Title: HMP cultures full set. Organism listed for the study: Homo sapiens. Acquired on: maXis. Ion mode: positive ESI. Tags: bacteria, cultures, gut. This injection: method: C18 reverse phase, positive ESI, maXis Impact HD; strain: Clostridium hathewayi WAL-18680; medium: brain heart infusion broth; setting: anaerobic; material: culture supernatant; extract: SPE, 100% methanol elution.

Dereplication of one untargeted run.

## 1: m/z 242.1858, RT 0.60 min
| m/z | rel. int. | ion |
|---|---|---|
| 84.079 | 136 |  |
| 85.040 | 24 |  |
| 86.096 | 94 | C5H12N+ (loss of C7H12N2O2) |
| 112.073 | 47 |  |
| 113.035 | 42 | C4H5N2O2+ (loss of C8H19N) |
| 113.107 | 114 | C6H13N2+ (loss of C6H11NO2) |
| 120.082 | 54 |  |
| 129.103 | 84 |  |
| 141.101 | 136 | C7H13N2O+ (loss of C5H11NO) |
| 142.107 | 24 |  |
| 152.142 | 89 | C10H18N+ (loss of C2H6N2O2) |
| 170.103 | 57 |  |
| 197.164 | 112 | C11H21N2O+ (loss of CH3NO) |
| 225.159 | 710 | C12H21N2O2+ (loss of NH3) |
| 226.163 | 106 |  |
| 242.186 | 999 | precursor |
Assignment: Ion C12H24N3O2+, likely [M+H]+ of C12H23N3O2; structure open.
Candidates for C12H23N3O2 [M+H]+, with the chance of each: 40% 3-(4-aminobutyl)-6-(2-methylpropyl)piperazine-2,5-dione, CC(C)CC1NC(=O)C(CCCCN)NC1=O; 10% 3-(4-aminobutyl)-6-[(2S)-butan-2-yl]piperazine-2,5-dione, CCC(C)C1NC(=O)C(CCCCN)NC1=O (in silico); 50% something else

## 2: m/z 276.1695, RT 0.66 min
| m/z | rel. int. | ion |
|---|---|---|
| 84.079 | 140 |  |
| 86.060 | 80 | C4H8NO+ (loss of C11H14N2O) |
| 86.097 | 102 | C5H12N+ (loss of C10H10N2O2) |
| 91.054 | 570 | C7H7+ (loss of C8H15N3O2) |
| 92.053 | 52 |  |
| 114.040 | 60 |  |
| 116.070 | 830 | C5H10NO2+ (loss of C10H12N2) |
| 119.047 | 159 | C6H5N3+• |
| 120.080 | 385 |  |
| 129.098 | 90 |  |
| 136.075 | 999 | C8H10NO+ (loss of C7H12N2O) |
| 175.085 | 200 |  |
| 186.123 | 76 | C8H16N3O2+ (loss of C7H6) |
| 231.149 | 81 | C14H19N2O+ (loss of CH3NO) |
| 259.144 | 647 | C15H19N2O2+ (loss of NH3) |
| 260.145 | 154 |  |
| 262.106 | 53 |  |
| 276.171 | 655 | precursor |
Assignment: Ion C15H22N3O2+, likely [M+H]+ of C15H21N3O2; structure open.
Candidates for C15H21N3O2 [M+H]+, with the chance of each: 22% 3-(4-aminobutyl)-6-benzylpiperazine-2,5-dione, NCCCCC1NC(=O)C(Cc2ccccc2)NC1=O; 6% CC(C)C1(C)N=C(C(N)Cc2ccc(O)cc2)NC1=O; 72% something else

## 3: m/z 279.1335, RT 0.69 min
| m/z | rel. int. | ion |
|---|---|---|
| 86.059 | 73 |  |
| 86.096 | 47 | C5H12N+ (loss of C9H7NO4) |
| 91.053 | 131 | C7H7+ benzyl/tropylium |
| 114.055 | 75 | C5H8NO2+ (piece *N1CCCC1C(=O)O) |
| 116.070 | 791 | C5H10NO2+ (piece *N1CCCC1C(=O)O) |
| 117.071 | 46 |  |
| 119.048 | 112 | C8H7O+ (loss of C6H12N2O3) |
| 120.081 | 36 |  |
| 136.075 | 999 | C8H10NO+ tyrosine immonium |
| 137.079 | 142 |  |
| 279.133 | 261 | precursor |
Assignment: tyrosyl-proline, C14H18N2O4, [M+H]+, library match (level 2). SMILES NC(Cc1ccc(O)cc1)C(=O)N1CCCC1C(=O)O

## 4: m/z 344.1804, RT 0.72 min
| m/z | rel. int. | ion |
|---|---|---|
| 84.080 | 947 | C5H10N+ |
| 86.095 | 175 |  |
| 110.070 | 999 | C5H8N3+ |
| 118.086 | 138 | C5H12NO2+ |
| 120.080 | 203 |  |
| 129.100 | 206 |  |
| 130.086 | 238 | C6H12NO2+ |
| 147.112 | 252 | C6H15N2O2+ (loss of C9H11NO4) |
| 173.093 | 171 | C10H11N3+• |
| 199.107 | 396 | C9H15N2O3+ (loss of C6H11NO3) |
| 227.104 | 485 | C13H13N3O+• |
| 229.120 | 157 | C13H15N3O+• |
| 230.117 | 222 | C14H16NO2+ (loss of CH10N2O4) |
| 240.128 | 182 |  |
| 244.164 | 497 | C11H22N3O3+ (loss of C4H4O3) |
| 288.156 | 170 |  |
| 320.149 | 137 |  |
| 344.181 | 566 | precursor |
Assignment: Ion C15H26N3O6+, likely [M+H]+ of C15H25N3O6; structure open.

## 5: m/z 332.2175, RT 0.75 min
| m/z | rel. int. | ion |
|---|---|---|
| 86.095 | 815 | C5H12N+ |
| 87.098 | 81 |  |
| 110.071 | 62 | C5H8N3+ |
| 120.065 | 300 |  |
| 175.072 | 57 | C6H11N2O4+ (loss of C9H19NO) |
| 183.078 | 78 |  |
| 183.112 | 136 | C9H15N2O2+ (loss of C6H15NO3) |
| 185.165 | 999 | C10H21N2O+ (loss of C5H9NO4) |
| 186.117 | 62 |  |
| 186.169 | 159 |  |
| 199.183 | 116 |  |
| 200.104 | 62 |  |
| 201.123 | 128 | C9H17N2O3+ (loss of C6H13NO2) |
| 213.158 | 470 | C11H21N2O2+ (loss of C4H9NO3) |
| 214.159 | 82 |  |
| 219.131 | 280 |  |
| 243.137 | 74 |  |
| 314.207 | 119 | C15H28N3O4+ (loss of H2O) |
Assignment: Ion C15H30N3O5+, likely [M+H]+ of C15H29N3O5; structure open.
Candidates for C15H29N3O5 [M+H]+, with the chance of each: 26% Ile-Val-Thr, CCC(C)C(N)C(=O)NC(C(=O)NC(C(=O)O)C(C)O)C(C)C; 21% Leu-Val-Thr, CC(C)CC(N)C(=O)NC(C(=O)NC(C(=O)O)C(C)O)C(C)C; 53% something else

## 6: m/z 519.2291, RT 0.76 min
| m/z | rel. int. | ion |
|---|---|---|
| 84.043 | 341 |  |
| 86.095 | 274 | C5H12N+ |
| 102.054 | 466 | C4H8NO2+ |
| 130.049 | 152 | C5H8NO3+ |
| 148.059 | 488 |  |
| 197.127 | 189 | C10H17N2O2+ |
| 215.139 | 639 | C10H19N2O3+ |
| 216.140 | 93 |  |
| 225.121 | 243 | C11H17N2O3+ |
| 241.085 | 212 | C15H13O3+ |
| 243.135 | 476 | C11H19N2O4+ |
| 244.132 | 121 | C15H18NO2+ |
| 259.092 | 999 | C10H15N2O6+ |
| 260.095 | 239 |  |
| 277.101 | 565 | C10H17N2O7+ |
| 354.164 | 172 | C16H24N3O6+ (loss of C5H11NO5) |
| 372.175 | 227 | C16H26N3O7+ (loss of C5H9NO4) |
| 519.230 | 240 | precursor |
Assignment: Ion C21H35N4O11+, likely [M+H]+ of C21H34N4O11; structure open.
Candidates for C21H34N4O11 [M+H]+, with the chance of each: 10% CC(C)CC(NC(=O)C(N)CCC(=O)O)C(=O)NC(CCC(=O)O)C(=O)NC(CCC(=O)O)C(=O)O (in silico); 3% CCC(C)C(NC(=O)C(N)CCC(=O)O)C(=O)NC(CCC(=O)O)C(=O)NC(CCC(=O)O)C(=O)O (in silico); 87% something else

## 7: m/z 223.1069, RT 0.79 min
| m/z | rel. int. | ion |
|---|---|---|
| 120.080 | 999 |  |
| 121.083 | 56 |  |
| 166.086 | 731 | C9H12NO2+ (piece *NC(Cc1ccccc1)C(=O)O) |
| 167.087 | 59 |  |
| 177.101 | 298 | C10H13N2O+ (loss of CH2O2) |
| 178.104 | 39 |  |
| 223.106 | 175 | precursor |
Assignment: [M+H]+, C11H14N2O3, NCC(=O)NC(Cc1ccccc1)C(=O)O, Glycyl-L-phenylalanine [level 2]

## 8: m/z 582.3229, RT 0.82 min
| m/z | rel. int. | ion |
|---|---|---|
| 84.080 | 137 | C5H10N+ |
| 129.063 | 54 |  |
| 129.101 | 575 | C6H13N2O+ |
| 130.103 | 26 |  |
| 132.100 | 26 |  |
| 180.077 | 22 |  |
| 187.107 | 44 | C8H15N2O3+ |
| 195.072 | 34 | C4H11N4O5+ |
| 195.112 | 29 | C10H15N2O2+ |
| 202.081 | 37 | C7H12N3O4+ |
| 212.101 | 26 |  |
| 215.138 | 194 | C10H19N2O3+ |
| 240.132 | 112 | C11H18N3O3+ |
| 368.194 | 70 | C16H26N5O5+ |
| 369.191 | 27 | C19H29O7+ |
| 465.240 | 21 |  |
| 580.277 | 37 |  |
| 582.324 | 999 | precursor |
Assignment: Ion C26H44N7O8+, likely [M+H]+ of C26H43N7O8; structure open.

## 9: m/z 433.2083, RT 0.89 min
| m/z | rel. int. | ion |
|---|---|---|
| 117.056 | 35 |  |
| 118.064 | 110 | C8H8N+ |
| 130.062 | 31 |  |
| 136.075 | 42 | C8H10NO+ |
| 142.064 | 42 | C10H8N+ |
| 143.072 | 74 |  |
| 144.079 | 116 |  |
| 146.059 | 337 | C9H8NO+ |
| 159.091 | 53 | C10H11N2+ |
| 170.059 | 55 | C11H8NO+ |
| 173.092 | 55 | C7H13N2O3+ |
| 188.070 | 999 | C11H10NO2+ |
| 189.073 | 110 |  |
| 205.097 | 566 | C11H13N2O2+ |
| 206.099 | 46 |  |
Assignment: Ion C21H29N4O6+, likely [M+H]+ of C21H28N4O6; structure open.

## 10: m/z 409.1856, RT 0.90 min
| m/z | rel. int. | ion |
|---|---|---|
| 86.060 | 39 |  |
| 118.063 | 106 |  |
| 129.101 | 46 | C6H13N2O+ |
| 130.084 | 51 |  |
| 136.074 | 35 |  |
| 140.037 | 33 |  |
| 142.066 | 65 | C10H8N+ |
| 143.067 | 44 |  |
| 144.079 | 73 |  |
| 146.060 | 292 | C9H8NO+ |
| 170.061 | 37 |  |
| 171.073 | 40 |  |
| 183.144 | 35 |  |
| 188.069 | 999 | C11H10NO2+ |
| 189.073 | 75 |  |
| 205.096 | 430 | C11H13N2O2+ |
| 206.098 | 43 |  |
| 373.168 | 36 |  |
Assignment: Ion formula C22H25N4O4+; adduct and structure open. Likely class: Indoles and derivatives.
Candidates for C11H12N2O2 [2M+H]+, with the chance of each: 30% Tryptophan, NC(Cc1c[nH]c2ccccc12)C(=O)O; 70% something else

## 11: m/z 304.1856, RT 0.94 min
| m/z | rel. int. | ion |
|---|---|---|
| 84.080 | 205 | C5H10N+ |
| 86.097 | 999 | C5H12N+ |
| 100.077 | 253 |  |
| 127.087 | 229 | C6H11N2O+ (loss of C7H15NO4) |
| 132.101 | 457 | C6H14NO2+ (loss of C7H12N2O3) |
| 139.081 | 189 |  |
| 145.096 | 995 | C6H13N2O2+ (loss of C7H13NO3) |
| 171.072 | 185 |  |
| 173.089 | 935 |  |
| 174.091 | 357 |  |
| 185.164 | 305 | C10H21N2O+ (loss of C3H5NO4) |
| 189.121 | 193 |  |
| 199.179 | 478 | C11H23N2O+ (loss of C2H3NO4) |
| 203.135 | 325 |  |
| 233.145 | 241 |  |
| 243.130 | 165 |  |
| 248.174 | 152 |  |
| 295.154 | 241 |  |
Assignment: Ion C13H26N3O5+, likely [M+H]+ of C13H25N3O5; structure open.

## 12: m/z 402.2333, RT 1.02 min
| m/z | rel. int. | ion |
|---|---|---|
| 86.096 | 454 | C5H12N+ |
| 120.084 | 91 |  |
| 127.082 | 89 |  |
| 129.067 | 80 |  |
| 129.102 | 221 | C6H13N2O+ |
| 133.059 | 999 |  |
| 155.081 | 147 | C7H11N2O2+ |
| 171.114 | 477 |  |
| 172.116 | 89 |  |
| 225.158 | 140 | C12H21N2O2+ (loss of C5H11N3O4) |
| 232.130 | 666 |  |
| 242.186 | 114 | C12H24N3O2+ (loss of C5H8N2O4) |
| 270.181 | 406 | C13H24N3O3+ (loss of C4H8N2O3) |
| 272.124 | 99 | C11H18N3O5+ (loss of C6H14N2O) |
| 289.151 | 409 | C11H21N4O5+ (loss of C6H11NO) |
| 297.191 | 84 | C14H25N4O3+ (loss of C3H7NO3) |
| 385.208 | 139 | C17H29N4O6+ (loss of NH3) |
| 402.234 | 489 | precursor |
Assignment: Ion C17H32N5O6+, likely [M+H]+ of C17H31N5O6; structure open.
Candidates for C17H31N5O6 [M+H]+, with the chance of each: 7% CCC(C)C(N)C(=O)NCC(=O)NC(C(=O)NC(CC(N)=O)C(=O)O)C(C)C (in silico); 5% CC(C)CC(N)C(=O)NCC(=O)NC(C(=O)NC(CC(N)=O)C(=O)O)C(C)C (in silico); 88% something else

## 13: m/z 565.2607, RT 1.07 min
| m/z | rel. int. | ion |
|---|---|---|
| 86.095 | 71 | C5H12N+ |
| 136.073 | 162 |  |
| 145.062 | 71 | C5H9N2O3+ |
| 157.094 | 89 |  |
| 167.078 | 63 |  |
| 185.092 | 193 | C8H13N2O3+ |
| 187.104 | 40 |  |
| 207.115 | 54 | C16H15+ |
| 284.116 | 43 | C19H14N3+ |
| 331.160 | 999 | C13H23N4O6+ |
| 332.166 | 210 |  |
| 419.187 | 40 |  |
| 457.220 | 41 | C22H29N6O5+ (loss of C3H8O4) |
| 541.260 | 43 |  |
| 547.252 | 41 | C25H35N6O8+ (loss of H2O) |
| 562.274 | 98 |  |
| 563.268 | 56 |  |
| 565.257 | 91 | precursor |
Assignment: Ion C25H37N6O9+, likely [M+H]+ of C25H36N6O9; structure open.
Candidates for C25H36N6O9 [M+H]+, with the chance of each: 10% CC(N)C(=O)NC(Cc1ccc(O)cc1)C(=O)N1CCCC1C(=O)NC(CO)C(=O)NCC(=O)NC(C)C(=O)O (in silico); 3% CC(NC(=O)CNC(=O)C(CO)NC(=O)C1CCCN1C(=O)C(C)NC(=O)C(N)Cc1ccc(O)cc1)C(=O)O (in silico); 87% something else

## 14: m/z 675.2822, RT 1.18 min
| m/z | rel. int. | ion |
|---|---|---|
| 148.063 | 32 |  |
| 157.097 | 87 | C7H13N2O2+ |
| 185.091 | 116 | C8H13N2O3+ |
| 199.071 | 77 |  |
| 217.082 | 101 |  |
| 227.065 | 62 |  |
| 235.091 | 129 | C8H15N2O6+ |
| 245.074 | 88 |  |
| 332.145 | 999 |  |
| 333.145 | 92 |  |
| 344.139 | 32 |  |
| 431.215 | 33 |  |
| 675.277 | 128 | precursor |
Assignment: Ion C27H43N6O14+, likely [M+H]+ of C27H42N6O14; structure open. Likely class: Polypeptides.

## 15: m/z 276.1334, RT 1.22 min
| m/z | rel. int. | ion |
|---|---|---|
| 84.043 | 232 |  |
| 91.054 | 108 | C7H7+ (loss of C7H11N3O3) |
| 103.055 | 39 |  |
| 120.080 | 999 |  |
| 121.084 | 51 |  |
| 136.073 | 32 |  |
| 175.090 | 33 |  |
| 186.089 | 104 |  |
| 231.111 | 443 | C13H15N2O2+ (loss of CH3NO) |
| 232.116 | 75 |  |
| 259.107 | 786 | C14H15N2O3+ (loss of NH3) |
| 260.113 | 151 |  |
| 276.132 | 51 | precursor |
Assignment: Ion formula C14H18N3O3+; adduct and structure open.
Candidates for C14H17N3O3 [M+H]+, with the chance of each: 30% Cyclo(S-Phe-S-Gln), NC(=O)CCC1NC(=O)C(Cc2ccccc2)NC1=O; 70% something else

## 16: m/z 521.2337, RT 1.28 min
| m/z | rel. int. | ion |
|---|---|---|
| 86.059 | 131 | C4H8NO+ |
| 120.079 | 136 |  |
| 130.049 | 58 | C5H8NO3+ |
| 143.080 | 36 |  |
| 147.075 | 85 |  |
| 171.073 | 66 |  |
| 177.106 | 42 |  |
| 188.100 | 34 |  |
| 204.095 | 59 |  |
| 205.098 | 42 | C11H13N2O2+ |
| 316.184 | 37 |  |
| 317.144 | 999 | C12H21N4O6+ |
| 318.150 | 137 |  |
| 448.216 | 52 | C21H30N5O6+ (loss of C2H3NO2) |
| 519.251 | 68 |  |
Assignment: Ion C23H33N6O8+, likely [M+H]+ of C23H32N6O8; structure open.
Candidates for C23H32N6O8 [M+H]+, with the chance of each: 21% NCC(=O)NC(Cc1ccccc1)C(=O)N1CC(O)CC1C(=O)NCC(=O)NC(CCC(N)=O)C(=O)O (in silico); 79% something else

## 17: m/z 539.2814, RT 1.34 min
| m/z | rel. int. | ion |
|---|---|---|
| 86.060 | 38 | C4H8NO+ |
| 127.086 | 319 | C6H11N2O+ |
| 155.081 | 401 | C7H11N2O2+ |
| 156.085 | 37 |  |
| 171.075 | 78 |  |
| 215.137 | 204 |  |
| 250.117 | 30 | C12H16N3O3+ |
| 268.130 | 122 |  |
| 272.161 | 31 |  |
| 325.149 | 128 | C14H21N4O5+ |
| 326.160 | 24 | C16H24NO6+ |
| 373.169 | 29 | C15H25N4O7+ (loss of C9H14N2O) |
| 385.207 | 231 | C17H29N4O6+ (loss of C7H10N2O2) |
| 386.204 | 24 |  |
| 482.263 | 38 | C22H36N5O7+ (loss of C2H3NO) |
| 521.269 | 50 | C24H37N6O7+ (loss of H2O) |
| 522.273 | 22 |  |
| 539.282 | 999 | precursor |
Assignment: Ion C24H39N6O8+, likely [M+H]+ of C24H38N6O8; structure open.
Candidates for C24H38N6O8 [M+H]+, with the chance of each: 21% CC(C)C(NC(=O)C1CCCN1C(=O)CNC(=O)C1CC(O)CN1C(=O)C1CCCN1C(=O)CN)C(=O)O (in silico); 79% something else

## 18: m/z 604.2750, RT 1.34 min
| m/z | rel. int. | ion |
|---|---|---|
| 75.053 | 50 |  |
| 86.059 | 47 | C4H8NO+ |
| 129.102 | 86 | C6H13N2O+ |
| 141.066 | 42 | C6H9N2O2+ |
| 143.081 | 153 | C6H11N2O2+ |
| 150.058 | 49 | C5H12NO2S+ |
| 169.061 | 98 | C7H9N2O3+ |
| 171.075 | 351 | C7H11N2O3+ |
| 186.089 | 96 |  |
| 242.144 | 95 |  |
| 270.142 | 190 |  |
| 381.189 | 45 |  |
| 419.197 | 999 |  |
| 420.198 | 198 |  |
| 421.194 | 56 |  |
| 455.224 | 227 |  |
| 602.285 | 125 |  |
| 604.271 | 66 | precursor |
Assignment: Ion C24H42N7O9S+, likely [M+H]+ of C24H41N7O9S; structure open.
Candidates for C24H41N7O9S [M+H]+, with the chance of each: 17% CSCCC(NC(=O)C(NC(=O)CNC(=O)C1CC(O)CN1C(=O)C(CCC(N)=O)NC(=O)CN)C(C)C)C(=O)O (in silico); 83% something else

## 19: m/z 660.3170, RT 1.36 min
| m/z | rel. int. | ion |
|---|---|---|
| 86.060 | 143 | C4H8NO+ |
| 86.095 | 299 | C5H12N+ |
| 131.081 | 319 | C5H11N2O2+ |
| 143.083 | 108 |  |
| 143.116 | 278 |  |
| 171.077 | 999 | C7H11N2O3+ |
| 188.095 | 101 | C11H12N2O+• |
| 203.138 | 119 | C9H19N2O3+ |
| 215.100 | 103 | C4H15N4O6+ |
| 225.083 | 103 | C5H13N4O6+ |
| 256.164 | 117 | C12H22N3O3+ |
| 284.161 | 126 |  |
| 288.124 | 145 |  |
| 373.209 | 924 |  |
| 374.209 | 310 |  |
| 419.196 | 238 |  |
| 571.282 | 390 |  |
| 660.324 | 607 | precursor |
Assignment: Ion C27H46N7O12+, likely [M+H]+ of C27H45N7O12; structure open.

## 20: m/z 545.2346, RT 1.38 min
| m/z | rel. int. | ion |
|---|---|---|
| 115.053 | 108 | C9H7+ |
| 125.069 | 316 |  |
| 130.062 | 94 |  |
| 132.080 | 145 | C9H10N+ |
| 147.075 | 83 |  |
| 159.091 | 519 | C10H11N2+ |
| 170.059 | 249 | C11H8NO+ |
| 185.056 | 103 |  |
| 256.144 | 529 | C15H18N3O+ |
| 262.104 | 116 |  |
| 284.139 | 394 | C16H18N3O2+ |
| 285.085 | 83 | C15H13N2O4+ |
| 285.144 | 90 |  |
| 373.173 | 202 |  |
| 399.166 | 353 | C20H23N4O5+ (loss of C5H10N2O3) |
| 448.184 | 197 |  |
| 449.181 | 84 | C24H25N4O5+ (loss of CH8N2O3) |
| 545.237 | 999 | precursor |
Assignment: Ion C25H33N6O8+, likely [M+H]+ of C25H32N6O8; structure open. Likely class: Polypeptides.
Candidates for C25H32N6O8 [M+H]+, with the chance of each: 21% NC(=O)CCC(NC(=O)C(CC(=O)O)NC(=O)C(Cc1c[nH]c2ccccc12)NC(=O)C1CCCN1)C(=O)O (in silico); 79% something else

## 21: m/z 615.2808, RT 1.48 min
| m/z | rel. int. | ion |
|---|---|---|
| 84.079 | 55 | C5H10N+ |
| 129.101 | 264 | C6H13N2O+ |
| 150.057 | 44 |  |
| 181.096 | 50 | C9H13N2O2+ |
| 195.111 | 34 | C10H15N2O2+ |
| 205.097 | 25 | C11H13N2O2+ |
| 209.092 | 44 | C10H13N2O3+ |
| 222.120 | 65 |  |
| 240.134 | 109 | C11H18N3O3+ |
| 247.110 | 540 |  |
| 248.114 | 50 |  |
| 286.137 | 52 |  |
| 351.164 | 26 |  |
| 358.141 | 29 |  |
| 369.176 | 121 | C16H25N4O6+ |
| 376.151 | 24 |  |
| 466.233 | 36 |  |
| 615.281 | 999 | precursor |
Assignment: Ion C26H43N6O9S+, likely [M+H]+ of C26H42N6O9S; structure open.
Candidates for C26H42N6O9S [M+H]+, with the chance of each: 23% CSCCC(NC(=O)C1CCCN1C(=O)C(CCC(=O)O)NC(=O)C(CCCCN)NC(=O)C1CCC(=O)N1)C(=O)O (in silico); 77% something else

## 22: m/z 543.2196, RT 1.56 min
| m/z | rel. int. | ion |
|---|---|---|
| 280.096 | 130 | C17H14NO3+ |
| 283.104 | 999 |  |
| 284.108 | 149 |  |
| 299.068 | 65 |  |
| 317.081 | 103 | C20H13O4+ |
| 335.089 | 54 |  |
| 345.075 | 77 |  |
| 363.084 | 47 |  |
| 373.169 | 52 |  |
Assignment: Ion formula C28H32N4NaO6+; adduct and structure open.

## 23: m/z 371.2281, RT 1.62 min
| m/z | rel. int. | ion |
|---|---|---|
| 84.079 | 358 |  |
| 86.096 | 51 | C5H12N+ |
| 101.105 | 29 |  |
| 127.080 | 27 |  |
| 129.102 | 746 | C6H13N2O+ |
| 132.099 | 27 |  |
| 177.105 | 27 |  |
| 187.106 | 23 |  |
| 195.113 | 29 |  |
| 222.122 | 104 | C11H16N3O2+ (loss of C6H15NO3) |
| 240.134 | 589 | C11H18N3O3+ (loss of C6H13NO2) |
| 241.124 | 42 |  |
| 243.173 | 28 |  |
| 258.143 | 56 | C11H20N3O4+ (loss of C6H11NO) |
| 259.142 | 22 |  |
| 353.224 | 49 |  |
| 354.199 | 37 | C17H28N3O5+ (loss of NH3) |
| 371.227 | 999 | precursor |
Assignment: Ion formula C17H31N4O5+; adduct and structure open.
Candidates, with the chance of each: 6% Glu-Lys-Leu, CC(C)CC(NC(=O)C(CCCCN)NC(=O)C(N)CCC(=O)O)C(=O)O as [M+H-H2O]+; 4% CC(C)CC(NC(=O)C(CCCCN)NC(=O)C1CCC(=O)N1)C(=O)O as [M+H]+ (in silico); 4% Glu-Lys-Ile, CCC(C)C(NC(=O)C(CCCCN)NC(=O)C(N)CCC(=O)O)C(=O)O as [M+H-H2O]+; 86% something else

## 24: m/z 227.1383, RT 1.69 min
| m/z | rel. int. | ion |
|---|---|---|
| 86.059 | 77 | C4H8NO+ (loss of C7H11NO2) |
| 86.096 | 145 | C5H12N+ (loss of C6H7NO3) |
| 114.054 | 57 | C5H8NO2+ (loss of C6H11NO) |
| 115.095 | 8 |  |
| 125.063 | 9 |  |
| 136.111 | 21 | C9H14N+ (loss of C2H5NO3) |
| 143.080 | 8 | C6H11N2O2+ (loss of C5H8O) |
| 153.136 | 31 |  |
| 154.122 | 13 |  |
| 154.140 | 9 |  |
| 169.062 | 11 |  |
| 170.069 | 104 |  |
| 171.074 | 19 |  |
| 171.100 | 7 |  |
| 181.095 | 9 |  |
| 199.143 | 62 | C10H19N2O2+ (loss of CO) |
| 200.147 | 19 |  |
| 227.138 | 999 | precursor |
Assignment: [M+H]+ of C11H18N2O3. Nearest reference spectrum cyclo(L-Leu-L-4-Hyp), CC(C)CC1NC(=O)C2CC(O)CN2C1=O; the fit is partial, so an isomer is as likely.

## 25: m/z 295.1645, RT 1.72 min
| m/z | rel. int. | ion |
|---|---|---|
| 86.095 | 53 | C5H12N+ |
| 91.054 | 122 | C7H7+ |
| 119.049 | 72 | C8H7O+ (loss of C7H16N2O3) |
| 136.075 | 999 | C8H10NO+ (loss of C7H13NO3) |
| 137.077 | 65 |  |
| 247.107 | 216 |  |
| 248.106 | 42 |  |
| 295.164 | 130 | precursor |
Assignment: Level 3: C15H22N2O4 | [M+H]+ | H-Tyr-Leu-OH or isomer | N(C(=O)C(N)Cc1ccc(O)cc1)C(CC(C)C)C(=O)O Could also be H-Tyr-Ile-OH (CCC(C)C(NC(=O)C(N)Cc1ccc(O)cc1)C(=O)O).

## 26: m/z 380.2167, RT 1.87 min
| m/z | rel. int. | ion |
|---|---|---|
| 86.060 | 192 | C4H8NO+ |
| 136.076 | 128 | C8H10NO+ |
| 171.148 | 999 | C9H19N2O+ |
| 172.152 | 117 |  |
| 182.081 | 254 | C9H12NO3+ (loss of C10H18N2O2) |
| 199.142 | 612 | C10H19N2O2+ (loss of C9H11NO3) |
| 209.130 | 86 |  |
| 227.149 | 87 |  |
| 264.123 | 104 | C14H18NO4+ (loss of C5H12N2O) |
| 279.135 | 353 |  |
| 280.139 | 124 |  |
| 283.094 | 186 |  |
| 301.105 | 119 |  |
| 319.117 | 131 |  |
| 359.184 | 95 |  |
| 368.183 | 904 |  |
| 368.684 | 320 |  |
| 377.186 | 110 |  |
Assignment: Ion C19H30N3O5+, likely [M+H]+ of C19H29N3O5; structure open.

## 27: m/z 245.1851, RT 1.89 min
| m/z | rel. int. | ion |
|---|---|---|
| 78.034 | 54 | C5H4N+ (loss of C7H21NO3) |
| 84.045 | 84 | C4H6NO+ (loss of C8H19NO2) |
| 84.080 | 65 | C5H10N+ (loss of C7H15NO3) |
| 86.096 | 999 | C5H12N+ (loss of C7H13NO3) |
| 87.099 | 134 |  |
| 129.102 | 124 | C6H13N2O+ (loss of C6H12O2) |
| 132.102 | 85 | C6H14NO2+ (loss of C6H11NO) |
| 154.906 | 54 |  |
| 181.097 | 80 |  |
| 183.154 | 61 |  |
| 197.127 | 106 | C10H17N2O2+ (loss of C2H8O) |
| 199.133 | 84 | C11H19O3+ (loss of CH6N2) |
| 205.074 | 91 |  |
| 217.138 | 65 |  |
| 226.126 | 56 |  |
| 227.079 | 54 |  |
| 227.139 | 91 |  |
| 245.182 | 117 |  |
Assignment: Ion C12H25N2O3+, likely [M+H]+ of C12H24N2O3; structure open.
Candidates for C12H24N2O3 [M+H]+, with the chance of each: 10% Leucylleucine, CC(C)CC(N)C(=O)NC(CC(C)C)C(=O)O; 10% H-Leu-Ile-OH, CCC(C)C(NC(=O)C(N)CC(C)C)C(=O)O; 4% H-Ile-Leu-OH, CCC(C)C(N)C(=O)NC(CC(C)C)C(=O)O; 4% Isoleucylisoleucine, CCC(C)C(N)C(=O)NC(C(=O)O)C(C)CC; 72% something else

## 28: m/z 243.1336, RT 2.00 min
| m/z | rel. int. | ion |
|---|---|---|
| 82.064 | 81 | C5H8N+ (loss of C6H11NO4) |
| 84.045 | 882 | C4H6NO+ (loss of C7H13NO3) |
| 84.081 | 96 | C5H10N+ (loss of C6H9NO4) |
| 86.096 | 999 | C5H12N+ (loss of C6H7NO4) |
| 87.098 | 78 |  |
| 129.070 | 149 | C10H9+ (loss of CH10N2O4) |
| 130.068 | 177 |  |
| 140.007 | 96 |  |
| 141.072 | 273 |  |
| 157.121 | 152 | C9H17O2+ (loss of C2H2N2O2) |
| 170.049 | 85 |  |
| 197.094 | 85 |  |
| 197.127 | 882 | C10H17N2O2+ (loss of CH2O2) |
| 198.133 | 280 |  |
| 225.121 | 712 | C11H17N2O3+ (loss of H2O) |
| 226.122 | 259 |  |
| 230.151 | 81 |  |
| 243.132 | 181 | precursor |
Assignment: Ion C11H19N2O4+, likely [M+H]+ of C11H18N2O4; structure open.
Candidates for C11H18N2O4 [M+H]+, with the chance of each: 38% CC(C)CC1NC(=O)C(CCC(=O)O)NC1=O; 6% Pyroglutamylleucine, CC(C)CC(NC(=O)C1CCC(=O)N1)C(=O)O; 6% 3-(5-butan-2-yl-3,6-dioxopiperazin-2-yl)propanoic acid, CCC(C)C1NC(=O)C(CCC(=O)O)NC1=O; 50% something else

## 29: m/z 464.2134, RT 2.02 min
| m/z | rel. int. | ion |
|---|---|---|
| 86.059 | 471 | C4H8NO+ |
| 120.079 | 386 |  |
| 129.063 | 62 |  |
| 136.076 | 88 | C8H10NO+ |
| 143.080 | 109 |  |
| 166.085 | 97 | C9H12NO2+ |
| 167.087 | 81 |  |
| 171.075 | 166 | C7H11N2O3+ |
| 177.103 | 156 | C10H13N2O+ |
| 197.138 | 61 | C9H17N4O+ |
| 227.144 | 70 |  |
| 251.150 | 63 | C12H19N4O2+ |
| 260.124 | 475 | C10H18N3O5+ |
| 261.128 | 79 |  |
| 262.115 | 62 | C8H16N5O5+ |
| 336.153 | 999 |  |
| 337.163 | 96 |  |
| 455.239 | 83 |  |
Assignment: Ion C21H30N5O7+, likely [M+H]+ of C21H29N5O7; structure open.
Candidates for C21H29N5O7 [M+H]+, with the chance of each: 11% CC(NC(=O)CN)C(=O)N1CC(O)CC1C(=O)NCC(=O)NC(Cc1ccccc1)C(=O)O (in silico); 89% something else
